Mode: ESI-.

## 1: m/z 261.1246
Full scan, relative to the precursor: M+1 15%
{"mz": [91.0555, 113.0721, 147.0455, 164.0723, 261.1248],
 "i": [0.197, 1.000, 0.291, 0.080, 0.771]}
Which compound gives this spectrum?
The ion is C14H17N2O3-. Class: Carboxylic acids and derivatives. Confidence 1.00. Eluted at 273 s. Collision energy 77.
Peak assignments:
- 91.0555 C7H7-
- 113.0721 C5H9N2O-
- 147.0455 C9H7O2-
- 164.0723 C9H10NO2-
- 261.1248 C14H17N2O3- precursor

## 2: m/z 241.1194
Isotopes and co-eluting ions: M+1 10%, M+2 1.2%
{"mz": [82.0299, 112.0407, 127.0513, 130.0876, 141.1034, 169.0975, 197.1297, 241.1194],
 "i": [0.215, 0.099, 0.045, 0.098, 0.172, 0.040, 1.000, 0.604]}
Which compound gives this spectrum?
C11H17N2O4-; most likely C11H18N2O4 as [M-H]-. No structure assigned. Confidence 0.99. Eluted at 227 s. Collision energy 77.
Peak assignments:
- 82.0299 C4H4NO-
- 112.0407 C5H6NO2-
- 127.0513 C5H7N2O2-
- 130.0876 C6H12NO2-
- 141.1034 C7H13N2O-
- 169.0975 C8H13N2O2-
- 197.1297 C10H17N2O2-
- 241.1194 C11H17N2O4- precursor
Candidates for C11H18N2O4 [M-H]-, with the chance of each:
- 41% Pyroglutamylleucine, CC(C)CC(NC(=O)C1CCC(=O)N1)C(=O)O
- 28% PyroglutamylIsoleucine, CCC(C)C(NC(=O)C1CCC(=O)N1)C(=O)O
- 5% 2-[(5-oxopyrrolidine-2-carbonyl)amino]hexanoic acid, CCCCC(NC(=O)C1CCC(=O)N1)C(=O)O
- 26% other

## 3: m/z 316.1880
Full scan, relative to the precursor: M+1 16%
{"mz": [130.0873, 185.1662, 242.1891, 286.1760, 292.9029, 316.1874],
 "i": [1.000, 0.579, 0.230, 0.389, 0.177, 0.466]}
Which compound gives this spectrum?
C14H26N3O5-; most likely C14H27N3O5 as [M-H]-. No structure assigned. Confidence 0.99. Eluted at 245 s. Collision energy 77.
Peak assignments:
- 130.0873 C6H12NO2-
- 185.1662 C10H21N2O-
- 316.1874 C14H26N3O5- precursor
Candidates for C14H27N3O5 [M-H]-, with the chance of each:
- 11% Ser-Val-Ile, CCC(C)C(NC(=O)C(NC(=O)C(N)CO)C(C)C)C(=O)O
- 7% Ser-Val-Leu, CC(C)CC(NC(=O)C(NC(=O)C(N)CO)C(C)C)C(=O)O
- 82% other

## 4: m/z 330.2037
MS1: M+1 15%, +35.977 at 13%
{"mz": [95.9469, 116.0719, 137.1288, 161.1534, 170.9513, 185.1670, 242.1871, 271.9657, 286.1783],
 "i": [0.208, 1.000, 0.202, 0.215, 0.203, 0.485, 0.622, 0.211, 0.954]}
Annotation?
C15H28N3O5-; most likely C15H29N3O5 as [M-H]-. No structure assigned. Confidence 0.97. Eluted at 207 s. Collision energy 77.
Peak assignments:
- 116.0719 C5H10NO2-
- 185.1670 C10H21N2O-
- 242.1871 C12H24N3O2-
- 286.1783 C13H24N3O4-
Candidates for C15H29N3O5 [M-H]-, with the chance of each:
- 10% Thr-Ile-Val, CCC(C)C(NC(=O)C(N)C(C)O)C(=O)NC(C(=O)O)C(C)C
- 9% Thr-Leu-Val, CC(C)CC(NC(=O)C(N)C(C)O)C(=O)NC(C(=O)O)C(C)C
- 81% other

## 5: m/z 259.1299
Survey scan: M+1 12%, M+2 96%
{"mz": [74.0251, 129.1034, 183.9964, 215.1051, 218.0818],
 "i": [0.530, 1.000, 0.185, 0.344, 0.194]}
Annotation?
C11H19N2O5-; most likely C11H20N2O5 as [M-H]-. No structure assigned. Class: Carboxylic acids and derivatives. Confidence 0.98. Eluted at 249 s. Collision energy 77.
Peak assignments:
- 74.0251 C2H4NO2-
- 129.1034 C6H13N2O-
Candidates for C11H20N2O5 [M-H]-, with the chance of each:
- 7% CC(=O)NC(C(=O)NC(C(=O)O)C(C)O)C(C)C (in silico)
- 4% CC(O)CC(=O)NC(C(=O)NCC(=O)O)C(C)C (in silico)
- 89% other

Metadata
Organism: Escherichia coli
Instrument: Thermo Orbitrap Exploris 240
Treatment: untreated growth control
Time: 0 h
Material: bacterial cell pellet
Strain: clinical isolate
Study: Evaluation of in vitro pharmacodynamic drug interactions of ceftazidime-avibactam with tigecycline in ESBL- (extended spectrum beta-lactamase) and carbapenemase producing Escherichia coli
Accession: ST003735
